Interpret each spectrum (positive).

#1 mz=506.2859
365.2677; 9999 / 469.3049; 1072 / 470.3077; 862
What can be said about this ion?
Composition C24H45NO8P+; not identified further. Likely class: Glycerophospholipids. (p = 0.98). tR 16.6 min.
Assigned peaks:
- 365.2677 C22H37O4+

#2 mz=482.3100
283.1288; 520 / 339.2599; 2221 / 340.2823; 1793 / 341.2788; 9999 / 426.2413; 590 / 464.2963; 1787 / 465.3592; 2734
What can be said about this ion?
Unassigned. tR 18.4 min.

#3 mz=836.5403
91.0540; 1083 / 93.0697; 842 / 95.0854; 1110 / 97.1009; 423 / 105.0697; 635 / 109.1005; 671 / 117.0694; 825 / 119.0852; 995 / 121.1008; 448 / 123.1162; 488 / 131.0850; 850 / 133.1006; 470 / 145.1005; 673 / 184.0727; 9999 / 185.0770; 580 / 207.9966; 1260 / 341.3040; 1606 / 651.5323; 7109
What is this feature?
Level 3: PS 40:6 | C46H78NO10P | [M+H]+. tR 22.2 min.
Assigned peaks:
- 341.3040 C21H41O3+
- 145.1005 C11H13+
- 133.1006 C10H13+
- 131.0850 C10H11+
- 123.1162 C9H15+
- 121.1008 C9H13+
- 119.0852 C9H11+
- 117.0694 C9H9+
- 109.1005 C8H13+
- 105.0697 C8H9+
- 97.1009 C7H13+
- 95.0854 C7H11+
- 93.0697 C7H9+
- 91.0540 C7H7+

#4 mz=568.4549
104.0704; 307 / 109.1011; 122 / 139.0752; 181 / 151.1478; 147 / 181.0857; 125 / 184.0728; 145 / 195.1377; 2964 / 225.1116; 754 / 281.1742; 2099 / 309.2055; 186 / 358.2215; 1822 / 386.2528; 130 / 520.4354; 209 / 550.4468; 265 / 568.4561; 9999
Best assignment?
Ion formula probably C33H62NO6+. (p = 0.54). tR 22.1 min.
Assigned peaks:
- 568.4561 C33H62NO6+ (precursor)
- 550.4468 C33H60NO5+ (loss of H2O)
- 520.4354 C32H58NO4+ (loss of CH4O2)
- 386.2528 C20H36NO6+
- 358.2215 C18H32NO6+
- 309.2055 C18H29O4+
- 281.1742 C16H25O4+
- 225.1116 C12H17O4+
- 195.1377 C12H19O2+
- 181.0857 C10H13O3+
- 151.1478 C11H19+
- 139.0752 C8H11O2+
- 109.1011 C8H13+
- 104.0704 C4H10NO2+

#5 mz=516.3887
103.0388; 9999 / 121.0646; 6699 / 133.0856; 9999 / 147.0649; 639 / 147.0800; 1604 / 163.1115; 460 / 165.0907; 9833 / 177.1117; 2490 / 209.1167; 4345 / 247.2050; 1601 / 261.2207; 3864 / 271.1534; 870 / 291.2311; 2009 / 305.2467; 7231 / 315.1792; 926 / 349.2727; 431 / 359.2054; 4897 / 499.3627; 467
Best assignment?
C28H54NO7+; most likely C28H50O7 as [M+NH4]+. No structure assigned. (p = 0.97). tR 16.7 min.
Assigned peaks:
- 499.3627 C28H51O7+ (loss of NH3)
- 359.2054 C18H31O7+
- 315.1792 C16H27O6+
- 271.1534 C14H23O5+
- 261.2207 C18H29O+
- 247.2050 C17H27O+
- 209.1167 C12H17O3+
- 165.0907 C10H13O2+
- 163.1115 C11H15O+
- 147.0800 C10H11O+
- 147.0649 C6H11O4+
- 121.0646 C8H9O+
- 103.0388 C4H7O3+

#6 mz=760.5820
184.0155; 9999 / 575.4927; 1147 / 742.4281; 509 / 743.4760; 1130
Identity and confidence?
Composition C42H83NO8P+; not identified further. Likely class: Glycerophospholipids. (p = 0.93). tR 19.6 min.
Assigned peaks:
- 184.0155 C7H7NO3P+
Candidates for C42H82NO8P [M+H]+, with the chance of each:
- CCCCCCC=CCCCCCCCCCCCC(=O)OC(COC(=O)CCCCCCCCCCCCCCC)COP(=O)(O)OCCNC: 6%
- none of these: 94%

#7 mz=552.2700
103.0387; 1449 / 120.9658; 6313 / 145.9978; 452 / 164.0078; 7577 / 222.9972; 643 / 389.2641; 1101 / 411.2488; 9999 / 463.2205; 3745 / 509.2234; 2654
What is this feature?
C26H44NNaO8P+; most likely C26H44NO8P as [M+Na]+. No structure assigned. Likely class: Glycerophospholipids. (p = 0.98). tR 16.2 min.
Assigned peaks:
- 463.2205 C23H37NaO6P+ (loss of C3H7NO2)
- 411.2488 C24H36NaO4+
- 389.2641 C22H38NaO4+
- 222.9972 C4H9NaO7P+
- 164.0078 C2H8NNaO4P+
- 145.9978 C2H6NNaO3P+
- 103.0387 C4H7O3+
Candidates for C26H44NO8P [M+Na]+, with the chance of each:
- CCCCCC=CCC=CCC=CCC=CCCCC(=O)OC(COC=O)COP(=O)(O)OCCN (in silico): 14%
- CCCCCC=CCC=CCC=CCC=CCCCC(=O)OCC(COP(=O)(O)OCCN)OC=O (in silico): 6%
- none of these: 80%

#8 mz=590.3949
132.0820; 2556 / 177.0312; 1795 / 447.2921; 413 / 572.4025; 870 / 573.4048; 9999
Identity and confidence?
Unknown. tR 22.7 min.

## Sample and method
Organism or sample type: Homo sapiens
MS platform: LTQ Orbitrap Velos
Preparation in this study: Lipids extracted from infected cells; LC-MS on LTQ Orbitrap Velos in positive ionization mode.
Strain: 2B4
Material: cells
Dose: MOI 5
Method: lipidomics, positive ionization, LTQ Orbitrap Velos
Treatment: icSARS-CoV infection
Time: 60 h post-infection
Title: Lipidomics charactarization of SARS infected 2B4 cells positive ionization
